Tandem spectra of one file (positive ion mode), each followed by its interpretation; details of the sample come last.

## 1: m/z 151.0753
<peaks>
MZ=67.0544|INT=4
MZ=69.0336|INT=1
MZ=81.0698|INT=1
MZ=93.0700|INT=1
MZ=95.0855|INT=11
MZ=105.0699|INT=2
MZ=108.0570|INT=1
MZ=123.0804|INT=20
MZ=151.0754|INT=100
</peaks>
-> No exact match. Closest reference: 4-Methylcatechol, Cc1ccc(O)c(O)c1 ([M+H]+ 125.0597), shifted by +26.0157 (+C2H2). Ion C9H11O2+, neutral C9H10O2. Likely change: C2H2 more (two carbons and a double bond). The scaffold is a hypothesis. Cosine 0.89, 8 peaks. tR 10.9 min.
Peak formulas, by exact mass: 67.0544 C5H7+ | 69.0336 C4H5O+ | 81.0698 C6H9+ | 93.0700 C7H9+ | 95.0855 C7H11+ | 105.0699 C8H9+ | 123.0804 C8H11O+ | 151.0754 precursor

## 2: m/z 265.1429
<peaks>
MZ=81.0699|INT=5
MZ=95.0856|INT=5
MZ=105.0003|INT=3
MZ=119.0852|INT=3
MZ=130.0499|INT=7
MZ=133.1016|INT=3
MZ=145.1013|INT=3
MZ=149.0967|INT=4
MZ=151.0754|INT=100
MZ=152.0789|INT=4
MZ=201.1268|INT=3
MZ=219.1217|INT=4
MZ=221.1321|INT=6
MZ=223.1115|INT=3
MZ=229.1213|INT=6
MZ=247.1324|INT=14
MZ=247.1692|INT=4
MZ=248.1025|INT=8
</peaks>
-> Ion formula C15H21O4+; adduct and structure open. (p = 1.00). tR 10.9 min.
Peak formulas, by exact mass: 81.0699 C6H9+ | 95.0856 C7H11+ | 151.0754 C9H11O2+ | 229.1213 C15H17O2+ | 247.1324 C15H19O3+

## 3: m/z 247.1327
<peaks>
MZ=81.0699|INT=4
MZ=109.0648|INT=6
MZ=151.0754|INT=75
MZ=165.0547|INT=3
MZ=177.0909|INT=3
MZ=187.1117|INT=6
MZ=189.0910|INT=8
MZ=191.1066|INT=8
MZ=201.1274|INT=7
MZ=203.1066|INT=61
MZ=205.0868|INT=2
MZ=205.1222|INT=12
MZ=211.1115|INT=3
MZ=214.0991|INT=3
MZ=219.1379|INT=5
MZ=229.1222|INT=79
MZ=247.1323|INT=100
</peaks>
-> Ion formula C15H19O3+; adduct and structure open. Likely class: Benzopyrans. (p = 1.00). tR 10.9 min.
Peak formulas, by exact mass: 81.0699 C6H9+ | 109.0648 C7H9O+ | 151.0754 C9H11O2+ | 165.0547 C9H9O3+ | 187.1117 C13H15O+ | 189.0910 C12H13O2+ | 191.1066 C12H15O2+ | 201.1274 C14H17O+ | 203.1066 C13H15O2+ | 205.1222 C13H17O2+ | 219.1379 C14H19O2+ | 229.1222 C15H17O2+ | 247.1323 precursor
Chance of each structure for C15H20O4 [M+H-H2O]+: Gamma-CEHC, Cc1c(O)cc2c(c1C)OC(C)(CCC(=O)O)CC2 30% | Cc1cc2c(c(C)c1O)CCC(C)(CCC(=O)O)O2 6% | Cc1cc(O)c(C)c2c1OC(C)(CCC(=O)O)CC2 4% | other 60%

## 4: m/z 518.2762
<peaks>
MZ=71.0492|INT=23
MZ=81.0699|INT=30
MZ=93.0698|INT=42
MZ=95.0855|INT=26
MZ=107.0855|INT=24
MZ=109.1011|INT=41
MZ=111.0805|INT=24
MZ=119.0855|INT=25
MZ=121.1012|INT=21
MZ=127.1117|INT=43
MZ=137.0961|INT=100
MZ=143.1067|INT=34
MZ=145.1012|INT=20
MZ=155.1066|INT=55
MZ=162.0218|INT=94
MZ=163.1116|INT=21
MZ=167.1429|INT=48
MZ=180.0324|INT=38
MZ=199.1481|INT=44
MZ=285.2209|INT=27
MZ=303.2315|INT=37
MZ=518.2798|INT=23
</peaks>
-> Ion formula C25H44NO8S+; adduct and structure open. (p = 0.96). tR 10.9 min.
Peak formulas, by exact mass: 71.0492 C4H7O+ | 81.0699 C6H9+ | 93.0698 C7H9+ | 95.0855 C7H11+ | 107.0855 C8H11+ | 109.1011 C8H13+ | 111.0805 C7H11O+ | 119.0855 C9H11+ | 121.1012 C9H13+ | 127.1117 C8H15O+ | 137.0961 C9H13O+ | 143.1067 C8H15O2+ | 145.1012 C11H13+ | 155.1066 C9H15O2+ | 162.0218 C5H8NO3S+ | 163.1116 C11H15O+ | 167.1429 C11H19O+ | 180.0324 C5H10NO4S+ | 199.1481 C15H19+ | 285.2209 C20H29O+ | 303.2315 C20H31O2+ | 518.2798 precursor

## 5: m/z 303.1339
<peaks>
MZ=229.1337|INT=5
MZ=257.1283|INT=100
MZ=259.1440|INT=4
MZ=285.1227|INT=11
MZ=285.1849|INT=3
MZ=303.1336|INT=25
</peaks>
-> Ion C16H19N2O4+, likely [M+H]+ of C16H18N2O4; structure open. (p = 0.90). tR 10.9 min.
Peak formulas, by exact mass: 229.1337 C14H17N2O+ | 257.1283 C15H17N2O2+ | 259.1440 C15H19N2O2+ | 285.1227 C16H17N2O3+ | 303.1336 precursor
Chance of each structure for C16H18N2O4 [M+H]+: C=CC1=C(C)C(=CC2=C(C)C(CCC(=O)O)C(=O)N2)NC1=O 10% | CCC1=C(C)C(=O)NC1=CC1=NC(=O)C(CCC(=O)O)=C1C (in silico) 7% | other 83%

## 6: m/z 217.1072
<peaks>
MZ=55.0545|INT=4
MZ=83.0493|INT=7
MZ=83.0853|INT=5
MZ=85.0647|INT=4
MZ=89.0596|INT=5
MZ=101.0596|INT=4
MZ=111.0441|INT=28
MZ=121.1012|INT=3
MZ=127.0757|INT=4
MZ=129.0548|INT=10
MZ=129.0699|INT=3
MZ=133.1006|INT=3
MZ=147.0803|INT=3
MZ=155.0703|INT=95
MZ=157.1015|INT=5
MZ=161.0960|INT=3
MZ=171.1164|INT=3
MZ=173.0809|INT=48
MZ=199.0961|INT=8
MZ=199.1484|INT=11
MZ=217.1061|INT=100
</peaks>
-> Ion formula C10H17O5+; adduct and structure open. (p = 0.99). tR 10.9 min.
Peak formulas, by exact mass: 55.0545 C4H7+ | 83.0493 C5H7O+ | 83.0853 C6H11+ | 85.0647 C5H9O+ | 89.0596 C4H9O2+ | 101.0596 C5H9O2+ | 111.0441 C6H7O2+ | 129.0548 C6H9O3+ | 155.0703 C8H11O3+ | 173.0809 C8H13O4+ | 199.0961 C10H15O4+ | 217.1061 precursor

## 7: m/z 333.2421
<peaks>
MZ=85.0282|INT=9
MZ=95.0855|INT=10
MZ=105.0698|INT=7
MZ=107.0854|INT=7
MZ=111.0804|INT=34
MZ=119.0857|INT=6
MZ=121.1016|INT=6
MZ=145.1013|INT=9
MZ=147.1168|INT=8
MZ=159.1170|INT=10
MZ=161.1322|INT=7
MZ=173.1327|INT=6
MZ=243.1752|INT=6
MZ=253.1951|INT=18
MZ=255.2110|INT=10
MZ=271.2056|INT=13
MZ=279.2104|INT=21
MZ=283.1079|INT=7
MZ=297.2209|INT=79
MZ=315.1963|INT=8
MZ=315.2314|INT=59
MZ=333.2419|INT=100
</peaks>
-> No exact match. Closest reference: 9-acetyl-17-hydroxy-10,14-dimethyl-20-oxahexacyclo[11.9.0.0<2,10>.0<4,9>.0<14, 19>.0<19,21>]docosane, CC(=O)C12CCCCC1CC1C3CC4OC45CC(O)CCC5(C)C3CCC12C ([M+H]+ 387.2894), shifted by -54.0470 (-C4H6). That gives C21H32O3 ([M+H]+). The scaffold is a hypothesis. tR 11.0 min.
Peak formulas, by exact mass: 95.0855 C7H11+ | 105.0698 C8H9+ | 107.0854 C8H11+ | 111.0804 C7H11O+ | 119.0857 C9H11+ | 121.1016 C9H13+ | 145.1013 C11H13+ | 147.1168 C11H15+ | 159.1170 C12H15+ | 161.1322 C12H17+ | 173.1327 C13H17+ | 253.1951 C19H25+ | 255.2110 C19H27+ | 271.2056 C19H27O+ | 279.2104 C21H27+ | 297.2209 C21H29O+ | 315.2314 C21H31O2+ | 333.2419 precursor

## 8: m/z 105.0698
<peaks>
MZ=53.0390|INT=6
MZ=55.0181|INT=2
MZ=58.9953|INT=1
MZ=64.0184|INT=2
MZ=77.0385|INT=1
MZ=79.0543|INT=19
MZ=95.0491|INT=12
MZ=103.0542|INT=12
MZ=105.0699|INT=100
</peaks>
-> Ion formula C8H9+; adduct and structure open. (p = 1.00). tR 11.0 min.
Peak formulas, by exact mass: 53.0390 C4H5+ | 77.0385 C6H5+ | 79.0543 C6H7+ | 105.0699 precursor

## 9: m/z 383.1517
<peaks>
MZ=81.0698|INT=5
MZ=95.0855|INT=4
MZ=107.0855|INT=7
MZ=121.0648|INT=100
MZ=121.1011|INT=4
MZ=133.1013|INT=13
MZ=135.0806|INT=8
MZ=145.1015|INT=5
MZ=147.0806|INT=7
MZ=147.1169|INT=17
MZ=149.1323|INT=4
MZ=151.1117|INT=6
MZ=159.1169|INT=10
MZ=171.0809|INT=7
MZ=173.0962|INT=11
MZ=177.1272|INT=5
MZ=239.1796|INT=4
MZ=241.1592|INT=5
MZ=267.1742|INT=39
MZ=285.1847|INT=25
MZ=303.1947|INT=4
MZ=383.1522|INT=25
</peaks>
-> Formula C19H26O6S ([M+H]+), rings plus double bonds: 7. No structure assigned. tR 11.0 min.
Peak formulas, by exact mass: 81.0698 C6H9+ | 95.0855 C7H11+ | 107.0855 C8H11+ | 121.0648 C8H9O+ | 133.1013 C10H13+ | 135.0806 C9H11O+ | 145.1015 C11H13+ | 147.0806 C10H11O+ | 147.1169 C11H15+ | 151.1117 C10H15O+ | 159.1169 C12H15+ | 171.0809 C12H11O+ | 173.0962 C12H13O+ | 177.1272 C12H17O+ | 239.1796 C18H23+ | 241.1592 C17H21O+ | 285.1847 C19H25O2+ | 303.1947 C19H27O3+ | 383.1522 precursor

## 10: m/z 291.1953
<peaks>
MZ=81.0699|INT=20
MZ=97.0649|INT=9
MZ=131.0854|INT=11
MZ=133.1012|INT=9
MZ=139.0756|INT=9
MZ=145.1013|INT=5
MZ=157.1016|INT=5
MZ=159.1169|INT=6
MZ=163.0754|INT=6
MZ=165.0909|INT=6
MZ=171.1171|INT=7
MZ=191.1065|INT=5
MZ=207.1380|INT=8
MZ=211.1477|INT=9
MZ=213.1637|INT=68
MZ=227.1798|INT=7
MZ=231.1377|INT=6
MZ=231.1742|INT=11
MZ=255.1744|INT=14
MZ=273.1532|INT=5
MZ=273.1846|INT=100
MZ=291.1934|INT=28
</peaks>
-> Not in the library, but it fragments like androstanedione (CC12CCC3C(CCC4CC(=O)CCC43C)C1CCC2=O) offset by +1.9793 = +O -CH2. Likely C18H26O3, observed as [M+H]+. Treat the relationship as a lead only. tR 11.0 min.
Peak formulas, by exact mass: 81.0699 C6H9+ | 97.0649 C6H9O+ | 131.0854 C10H11+ | 133.1012 C10H13+ | 145.1013 C11H13+ | 157.1016 C12H13+ | 159.1169 C12H15+ | 163.0754 C10H11O2+ | 165.0909 C10H13O2+ | 171.1171 C13H15+ | 191.1065 C12H15O2+ | 211.1477 C16H19+ | 213.1637 C16H21+ | 227.1798 C17H23+ | 231.1377 C15H19O2+ | 231.1742 C16H23O+ | 255.1744 C18H23O+ | 273.1846 C18H25O2+ | 291.1934 precursor

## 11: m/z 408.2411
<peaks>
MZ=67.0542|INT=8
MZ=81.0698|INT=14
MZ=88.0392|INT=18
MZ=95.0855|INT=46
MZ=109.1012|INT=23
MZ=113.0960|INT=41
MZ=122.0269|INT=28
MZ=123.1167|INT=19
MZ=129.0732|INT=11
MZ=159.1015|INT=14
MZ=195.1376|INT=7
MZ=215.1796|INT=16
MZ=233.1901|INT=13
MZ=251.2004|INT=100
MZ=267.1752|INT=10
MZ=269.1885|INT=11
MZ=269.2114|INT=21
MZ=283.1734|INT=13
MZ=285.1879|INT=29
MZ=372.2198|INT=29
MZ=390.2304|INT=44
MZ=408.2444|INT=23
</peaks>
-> Best ion formula, uncertain: C19H38NO6S+. (p = 0.55). tR 11.0 min.
Peak formulas, by exact mass: 67.0542 C5H7+ | 81.0698 C6H9+ | 88.0392 C3H6NO2+ | 95.0855 C7H11+ | 109.1012 C8H13+ | 113.0960 C7H13O+ | 122.0269 C3H8NO2S+ | 123.1167 C9H15+ | 129.0732 C7H13S+ | 159.1015 C8H15O3+ | 195.1376 C12H19O2+ | 215.1796 C16H23+ | 233.1901 C16H25O+ | 251.2004 C16H27O2+ | 269.2114 C16H29O3+ | 283.1734 C16H27O2S+ | 285.1879 C16H29O2S+ | 372.2198 C19H34NO4S+ | 390.2304 C19H36NO5S+ | 408.2444 precursor

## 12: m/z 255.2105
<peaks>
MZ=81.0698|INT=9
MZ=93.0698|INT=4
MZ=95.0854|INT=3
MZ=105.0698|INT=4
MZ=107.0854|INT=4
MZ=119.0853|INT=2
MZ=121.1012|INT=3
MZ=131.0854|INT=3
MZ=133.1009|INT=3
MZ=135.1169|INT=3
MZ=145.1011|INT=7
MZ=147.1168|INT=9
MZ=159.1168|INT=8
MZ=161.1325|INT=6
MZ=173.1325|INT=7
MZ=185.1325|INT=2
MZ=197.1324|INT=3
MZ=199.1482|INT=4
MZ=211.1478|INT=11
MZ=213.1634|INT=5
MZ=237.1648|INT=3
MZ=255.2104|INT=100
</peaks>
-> Ion formula C19H27+; adduct and structure open. Likely class: Steroids and steroid derivatives. (p = 1.00). tR 11.0 min.
Peak formulas, by exact mass: 81.0698 C6H9+ | 93.0698 C7H9+ | 95.0854 C7H11+ | 105.0698 C8H9+ | 107.0854 C8H11+ | 119.0853 C9H11+ | 121.1012 C9H13+ | 131.0854 C10H11+ | 133.1009 C10H13+ | 135.1169 C10H15+ | 145.1011 C11H13+ | 147.1168 C11H15+ | 159.1168 C12H15+ | 161.1325 C12H17+ | 173.1325 C13H17+ | 185.1325 C14H17+ | 197.1324 C15H17+ | 199.1482 C15H19+ | 211.1478 C16H19+ | 213.1634 C16H21+ | 255.2104 precursor

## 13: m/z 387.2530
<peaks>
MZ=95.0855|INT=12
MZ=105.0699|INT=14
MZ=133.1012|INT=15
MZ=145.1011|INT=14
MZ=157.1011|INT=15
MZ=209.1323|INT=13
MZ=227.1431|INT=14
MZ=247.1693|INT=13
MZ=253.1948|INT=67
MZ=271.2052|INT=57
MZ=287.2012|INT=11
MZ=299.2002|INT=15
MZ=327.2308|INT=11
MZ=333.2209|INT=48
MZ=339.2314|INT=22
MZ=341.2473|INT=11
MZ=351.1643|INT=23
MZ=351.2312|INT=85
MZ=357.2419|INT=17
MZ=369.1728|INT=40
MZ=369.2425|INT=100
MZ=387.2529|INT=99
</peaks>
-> Ion formula C24H35O4+; adduct and structure open. Likely class: Steroids and steroid derivatives. (p = 1.00). tR 11.0 min.
Peak formulas, by exact mass: 95.0855 C7H11+ | 105.0699 C8H9+ | 133.1012 C10H13+ | 145.1011 C11H13+ | 157.1011 C12H13+ | 209.1323 C16H17+ | 227.1431 C16H19O+ | 247.1693 C16H23O2+ | 253.1948 C19H25+ | 271.2052 C19H27O+ | 287.2012 C19H27O2+ | 299.2002 C20H27O2+ | 327.2308 C22H31O2+ | 333.2209 C24H29O+ | 339.2314 C23H31O2+ | 341.2473 C23H33O2+ | 351.2312 C24H31O2+ | 357.2419 C23H33O3+ | 369.2425 C24H33O3+ | 387.2529 precursor

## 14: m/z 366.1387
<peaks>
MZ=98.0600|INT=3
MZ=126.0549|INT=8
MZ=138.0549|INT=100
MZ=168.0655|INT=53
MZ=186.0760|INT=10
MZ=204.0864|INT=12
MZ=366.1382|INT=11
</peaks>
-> Gal.beta.1-4GlcNAc, C14H25NO11, [M+H-H2O]+, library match (level 2). SMILES CC(=O)NC1C(O)OC(CO)C(OC2OC(CO)C(O)C(O)C2O)C1O Regioisomers cannot be ruled out by MS2. Belongs to Organooxygen compounds. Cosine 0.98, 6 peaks. tR 11.1 min.
Peak formulas, by exact mass: 126.0549 C6H8NO2+ | 138.0549 C7H8NO2+ | 168.0655 C8H10NO3+ | 186.0760 C8H12NO4+ | 204.0864 C8H14NO5+ | 366.1382 precursor

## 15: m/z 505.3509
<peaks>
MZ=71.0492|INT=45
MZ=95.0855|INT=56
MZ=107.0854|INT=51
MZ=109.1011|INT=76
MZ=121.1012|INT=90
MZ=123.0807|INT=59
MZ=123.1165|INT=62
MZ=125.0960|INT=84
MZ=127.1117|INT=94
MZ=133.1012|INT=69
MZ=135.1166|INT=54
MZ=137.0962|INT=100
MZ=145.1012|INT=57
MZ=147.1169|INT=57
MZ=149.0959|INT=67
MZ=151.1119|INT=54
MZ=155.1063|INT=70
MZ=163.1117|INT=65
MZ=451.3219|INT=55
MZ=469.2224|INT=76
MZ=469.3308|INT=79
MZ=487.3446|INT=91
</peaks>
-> Ion formula C30H49O6+; adduct and structure open. (p = 1.00). tR 11.1 min.
Peak formulas, by exact mass: 71.0492 C4H7O+ | 95.0855 C7H11+ | 107.0854 C8H11+ | 109.1011 C8H13+ | 121.1012 C9H13+ | 123.0807 C8H11O+ | 123.1165 C9H15+ | 125.0960 C8H13O+ | 127.1117 C8H15O+ | 133.1012 C10H13+ | 135.1166 C10H15+ | 137.0962 C9H13O+ | 145.1012 C11H13+ | 147.1169 C11H15+ | 149.0959 C10H13O+ | 151.1119 C10H15O+ | 155.1063 C9H15O2+ | 163.1117 C11H15O+ | 451.3219 C30H43O3+ | 469.3308 C30H45O4+

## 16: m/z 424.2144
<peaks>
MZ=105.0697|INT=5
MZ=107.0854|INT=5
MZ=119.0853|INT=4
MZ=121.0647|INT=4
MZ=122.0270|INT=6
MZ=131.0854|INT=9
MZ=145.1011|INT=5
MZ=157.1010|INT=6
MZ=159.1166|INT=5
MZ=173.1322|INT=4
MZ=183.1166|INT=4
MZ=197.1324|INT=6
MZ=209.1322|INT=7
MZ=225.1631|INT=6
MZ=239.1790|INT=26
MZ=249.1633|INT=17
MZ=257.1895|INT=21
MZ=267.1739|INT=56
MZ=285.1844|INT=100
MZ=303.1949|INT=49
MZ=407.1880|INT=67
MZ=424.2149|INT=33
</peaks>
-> Best ion formula, uncertain: C22H34NO5S+. (p = 0.79). tR 11.1 min.
Peak formulas, by exact mass: 105.0697 C8H9+ | 107.0854 C8H11+ | 122.0270 C3H8NO2S+ | 131.0854 C10H11+ | 145.1011 C11H13+ | 157.1010 C12H13+ | 159.1166 C12H15+ | 173.1322 C13H17+ | 197.1324 C15H17+ | 209.1322 C16H17+ | 225.1631 C17H21+ | 239.1790 C18H23+ | 249.1633 C19H21+ | 257.1895 C18H25O+ | 267.1739 C19H23O+ | 285.1844 C19H25O2+ | 303.1949 C19H27O3+ | 407.1880 C22H31O5S+ | 424.2149 precursor

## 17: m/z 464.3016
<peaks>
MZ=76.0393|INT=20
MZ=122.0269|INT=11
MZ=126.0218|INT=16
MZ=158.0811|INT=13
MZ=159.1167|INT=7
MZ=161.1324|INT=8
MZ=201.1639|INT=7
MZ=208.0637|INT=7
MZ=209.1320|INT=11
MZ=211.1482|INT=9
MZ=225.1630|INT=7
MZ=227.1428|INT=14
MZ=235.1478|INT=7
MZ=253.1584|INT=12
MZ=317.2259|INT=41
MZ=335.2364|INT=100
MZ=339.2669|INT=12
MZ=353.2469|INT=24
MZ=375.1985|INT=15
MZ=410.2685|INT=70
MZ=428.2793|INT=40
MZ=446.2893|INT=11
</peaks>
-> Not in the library, but it fragments like glycocholic acid (CC(CCC(=O)NCC(=O)O)C1CCC2C3C(O)CC4CC(O)CCC4(C)C3CC(O)C12C) offset by -2.0157 = -H2. So [M+H]+ of C26H41NO6. The formula is firmer than the structure. tR 11.1 min.
Peak formulas, by exact mass: 76.0393 C2H6NO2+ | 158.0811 C7H12NO3+ | 159.1167 C12H15+ | 161.1324 C12H17+ | 201.1639 C15H21+ | 209.1320 C16H17+ | 211.1482 C16H19+ | 225.1630 C17H21+ | 227.1428 C16H19O+ | 235.1478 C18H19+ | 253.1584 C18H21O+ | 317.2259 C24H29+ | 335.2364 C24H31O+ | 353.2469 C24H33O2+ | 410.2685 C26H36NO3+ | 428.2793 C26H38NO4+ | 446.2893 C26H40NO5+

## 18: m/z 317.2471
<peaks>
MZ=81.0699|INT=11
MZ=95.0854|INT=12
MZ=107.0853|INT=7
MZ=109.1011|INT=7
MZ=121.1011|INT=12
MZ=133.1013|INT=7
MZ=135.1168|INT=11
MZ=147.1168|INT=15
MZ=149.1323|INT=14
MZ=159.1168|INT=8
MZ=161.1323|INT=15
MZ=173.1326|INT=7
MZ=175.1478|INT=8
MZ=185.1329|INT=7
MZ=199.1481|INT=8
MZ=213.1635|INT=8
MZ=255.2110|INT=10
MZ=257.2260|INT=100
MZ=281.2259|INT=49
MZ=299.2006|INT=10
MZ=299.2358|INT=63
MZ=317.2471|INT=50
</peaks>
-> Ion formula C21H33O2+; adduct and structure open. (p = 1.00). tR 11.1 min.
Peak formulas, by exact mass: 81.0699 C6H9+ | 95.0854 C7H11+ | 107.0853 C8H11+ | 109.1011 C8H13+ | 121.1011 C9H13+ | 133.1013 C10H13+ | 135.1168 C10H15+ | 147.1168 C11H15+ | 149.1323 C11H17+ | 159.1168 C12H15+ | 161.1323 C12H17+ | 173.1326 C13H17+ | 175.1478 C13H19+ | 185.1329 C14H17+ | 199.1481 C15H19+ | 213.1635 C16H21+ | 255.2110 C19H27+ | 257.2260 C19H29+ | 281.2259 C21H29+ | 299.2358 C21H31O+ | 317.2471 precursor
Chance of each structure: CC(=O)C1(O)CCC2C3CCC4CC(O)CCC4(C)C3CCC21C as [M+H-H2O]+ 41% | 5beta-pregnan-3,20-dione, CC(=O)C1CCC2C3CCC4CC(=O)CCC4(C)C3CCC12C as [M+H]+ 20% | CC(=O)C1(O)CCC2C3CCC4CC(C)(O)CCC4C3CCC21C as [M+H-H2O]+ 11% | CC(=O)C12CCC3C(CCC4CC(O)CCC43C)C1CCC2CO as [M+H-H2O]+ 5% | CC(=O)C1(O)CC(O)C2C3CCC4CCCCC4(C)C3CCC21C as [M+H-H2O]+ 3% | other 20%

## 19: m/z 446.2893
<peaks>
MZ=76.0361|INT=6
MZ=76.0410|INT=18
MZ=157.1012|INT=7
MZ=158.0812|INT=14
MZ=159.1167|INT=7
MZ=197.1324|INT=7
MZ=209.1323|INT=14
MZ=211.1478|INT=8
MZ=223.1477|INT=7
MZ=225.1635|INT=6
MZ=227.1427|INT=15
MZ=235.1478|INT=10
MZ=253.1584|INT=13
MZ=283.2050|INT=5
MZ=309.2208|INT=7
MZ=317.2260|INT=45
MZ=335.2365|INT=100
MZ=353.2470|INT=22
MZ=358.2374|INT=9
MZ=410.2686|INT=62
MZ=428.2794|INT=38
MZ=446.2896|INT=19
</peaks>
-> Ion formula C26H40NO5+; adduct and structure open. Likely class: Steroids and steroid derivatives. (p = 0.99). tR 11.1 min.
Peak formulas, by exact mass: 157.1012 C12H13+ | 158.0812 C7H12NO3+ | 159.1167 C12H15+ | 197.1324 C15H17+ | 209.1323 C16H17+ | 211.1478 C16H19+ | 223.1477 C17H19+ | 225.1635 C17H21+ | 227.1427 C16H19O+ | 235.1478 C18H19+ | 253.1584 C18H21O+ | 283.2050 C20H27O+ | 309.2208 C22H29O+ | 317.2260 C24H29+ | 335.2365 C24H31O+ | 353.2470 C24H33O2+ | 358.2374 C22H32NO3+ | 410.2686 C26H36NO3+ | 428.2794 C26H38NO4+ | 446.2896 precursor

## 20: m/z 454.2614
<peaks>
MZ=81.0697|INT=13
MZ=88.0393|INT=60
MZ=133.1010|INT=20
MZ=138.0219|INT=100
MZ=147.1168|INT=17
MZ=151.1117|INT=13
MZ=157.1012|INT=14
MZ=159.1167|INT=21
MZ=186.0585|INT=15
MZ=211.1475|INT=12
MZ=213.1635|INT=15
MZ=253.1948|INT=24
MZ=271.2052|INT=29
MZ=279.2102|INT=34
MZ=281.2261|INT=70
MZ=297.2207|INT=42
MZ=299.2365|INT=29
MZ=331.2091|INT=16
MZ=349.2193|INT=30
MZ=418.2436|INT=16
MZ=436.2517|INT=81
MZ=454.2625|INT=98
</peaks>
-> Ion formula C24H40NO5S+; adduct and structure open. Likely class: Steroids and steroid derivatives. (p = 0.98). tR 11.1 min.
Peak formulas, by exact mass: 81.0697 C6H9+ | 88.0393 C3H6NO2+ | 133.1010 C10H13+ | 138.0219 C3H8NO3S+ | 147.1168 C11H15+ | 151.1117 C10H15O+ | 157.1012 C12H13+ | 159.1167 C12H15+ | 186.0585 C8H12NO2S+ | 211.1475 C16H19+ | 213.1635 C16H21+ | 253.1948 C19H25+ | 271.2052 C19H27O+ | 279.2102 C21H27+ | 281.2261 C21H29+ | 297.2207 C21H29O+ | 299.2365 C21H31O+ | 331.2091 C21H31OS+ | 349.2193 C21H33O2S+ | 436.2517 C24H38NO4S+ | 454.2625 precursor

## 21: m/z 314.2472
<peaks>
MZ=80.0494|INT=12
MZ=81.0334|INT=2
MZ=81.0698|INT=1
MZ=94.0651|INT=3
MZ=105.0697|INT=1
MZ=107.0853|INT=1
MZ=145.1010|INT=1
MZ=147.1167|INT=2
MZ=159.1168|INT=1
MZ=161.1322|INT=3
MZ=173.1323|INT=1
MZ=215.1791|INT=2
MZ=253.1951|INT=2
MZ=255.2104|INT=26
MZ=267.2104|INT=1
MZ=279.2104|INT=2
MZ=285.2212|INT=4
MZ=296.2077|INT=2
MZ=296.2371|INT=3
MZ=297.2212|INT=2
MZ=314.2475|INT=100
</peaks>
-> Ion C21H32NO+, likely [M+H]+ of C21H31NO; structure open. Likely class: Steroids and steroid derivatives. (p = 0.70). tR 11.1 min.
Peak formulas, by exact mass: 80.0494 C5H6N+ | 81.0334 C5H5O+ | 81.0698 C6H9+ | 94.0651 C6H8N+ | 105.0697 C8H9+ | 107.0853 C8H11+ | 147.1167 C11H15+ | 159.1168 C12H15+ | 161.1322 C12H17+ | 173.1323 C13H17+ | 215.1791 C16H23+ | 253.1951 C19H25+ | 255.2104 C19H27+ | 267.2104 C20H27+ | 279.2104 C21H27+ | 285.2212 C20H29O+ | 296.2371 C21H30N+ | 297.2212 C21H29O+ | 314.2475 precursor
Chance of each structure for C21H31NO [M+H]+: CC12CCC3C(CC=C4CC(O)CCC43C)C1=CCC2C1CN1 16% | CC12CCC3C(CCC4CC(O)CCC43C)C1CCC2=CC#N 7% | CC12CCC3C(CCC4Cc5[nH]ccc5CC43C)C1CCC2O 7% | CC(=NO)C1=CCC2C3CC=C4CCCCC4(C)C3CCC12C 5% | CC12CCC3C(CCC4CC(C=C=N)CCC43C)C1CCC2=O (in silico) 3% | other 62%

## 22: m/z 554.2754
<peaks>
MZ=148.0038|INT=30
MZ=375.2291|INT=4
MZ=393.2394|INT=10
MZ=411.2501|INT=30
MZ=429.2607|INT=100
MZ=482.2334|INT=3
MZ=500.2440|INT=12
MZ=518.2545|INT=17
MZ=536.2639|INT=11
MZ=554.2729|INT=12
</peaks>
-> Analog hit: a known compound | CC(CCC(=O)NCCS(=O)(=O)O)C1CCC2C3C(O)CC4CC(=O)CCC4(C)C3CC(O)C12C | [M+Na]+ | delta +18.0106 | +H2O. That gives C26H45NNaO8S+. The link is tentative. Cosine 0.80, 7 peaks. tR 11.1 min.
Peak formulas, by exact mass: 429.2607 C24H38NaO5+ | 536.2639 C26H43NNaO7S+ | 554.2729 precursor

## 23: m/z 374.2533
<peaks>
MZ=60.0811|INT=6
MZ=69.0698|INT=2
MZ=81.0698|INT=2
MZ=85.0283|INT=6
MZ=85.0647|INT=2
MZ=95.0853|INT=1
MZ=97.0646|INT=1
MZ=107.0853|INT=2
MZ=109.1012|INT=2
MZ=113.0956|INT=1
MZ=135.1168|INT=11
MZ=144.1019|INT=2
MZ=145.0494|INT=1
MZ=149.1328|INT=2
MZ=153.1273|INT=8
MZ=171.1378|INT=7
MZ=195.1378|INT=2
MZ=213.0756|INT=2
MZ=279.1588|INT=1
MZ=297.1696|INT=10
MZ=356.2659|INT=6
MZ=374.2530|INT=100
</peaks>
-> CAR 12:1;O2, C19H35NO6, [M+H]+; acylcarnitine by its class-specific fragments. Only the carbons, unsaturation and extra oxygens of the chain are known. tR 11.1 min.
Peak formulas, by exact mass: 60.0811 C3H10N+ | 69.0698 C5H9+ | 81.0698 C6H9+ | 85.0283 C4H5O2+ | 85.0647 C5H9O+ | 95.0853 C7H11+ | 97.0646 C6H9O+ | 107.0853 C8H11+ | 109.1012 C8H13+ | 113.0956 C7H13O+ | 135.1168 C10H15+ | 144.1019 C7H14NO2+ | 145.0494 C6H9O4+ | 149.1328 C11H17+ | 153.1273 C10H17O+ | 171.1378 C10H19O2+ | 195.1378 C12H19O2+ | 279.1588 C16H23O4+ | 297.1696 C16H25O5+ | 374.2530 precursor

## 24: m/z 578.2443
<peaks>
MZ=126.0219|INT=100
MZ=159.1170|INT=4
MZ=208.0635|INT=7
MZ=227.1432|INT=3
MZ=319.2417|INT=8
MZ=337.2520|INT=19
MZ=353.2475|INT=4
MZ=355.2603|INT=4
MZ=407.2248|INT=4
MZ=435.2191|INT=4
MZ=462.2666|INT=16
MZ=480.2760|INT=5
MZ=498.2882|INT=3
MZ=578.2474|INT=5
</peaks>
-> Ion formula C26H44NO9S2+; adduct and structure open. Likely class: Steroids and steroid derivatives. (p = 1.00). tR 11.1 min.
Peak formulas, by exact mass: 126.0219 C2H8NO3S+ | 208.0635 C7H14NO4S+ | 319.2417 C24H31+ | 337.2520 C24H33O+ | 480.2760 C26H42NO5S+ | 578.2474 precursor

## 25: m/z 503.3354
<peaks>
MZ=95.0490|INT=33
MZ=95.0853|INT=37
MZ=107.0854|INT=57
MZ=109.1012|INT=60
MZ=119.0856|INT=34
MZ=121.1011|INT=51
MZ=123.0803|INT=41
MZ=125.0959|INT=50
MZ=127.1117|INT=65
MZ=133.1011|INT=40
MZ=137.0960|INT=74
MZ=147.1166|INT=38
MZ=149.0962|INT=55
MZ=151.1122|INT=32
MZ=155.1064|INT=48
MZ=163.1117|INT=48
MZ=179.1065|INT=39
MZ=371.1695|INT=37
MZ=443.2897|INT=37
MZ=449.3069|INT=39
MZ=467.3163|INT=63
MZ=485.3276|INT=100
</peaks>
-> Ion formula C30H47O6+; adduct and structure open. (p = 0.99). tR 11.1 min.
Peak formulas, by exact mass: 95.0490 C6H7O+ | 95.0853 C7H11+ | 107.0854 C8H11+ | 109.1012 C8H13+ | 119.0856 C9H11+ | 121.1011 C9H13+ | 123.0803 C8H11O+ | 125.0959 C8H13O+ | 127.1117 C8H15O+ | 133.1011 C10H13+ | 137.0960 C9H13O+ | 147.1166 C11H15+ | 149.0962 C10H13O+ | 151.1122 C10H15O+ | 155.1064 C9H15O2+ | 163.1117 C11H15O+ | 179.1065 C11H15O2+ | 467.3163 C30H43O4+ | 485.3276 C30H45O5+

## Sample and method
Organism or sample type: Homo sapiens
Method: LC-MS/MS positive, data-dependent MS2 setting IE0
Material: meconium
Project: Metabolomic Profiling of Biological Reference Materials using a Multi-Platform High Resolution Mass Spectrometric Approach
Keywords: Metabolomics, Biofluid
Repository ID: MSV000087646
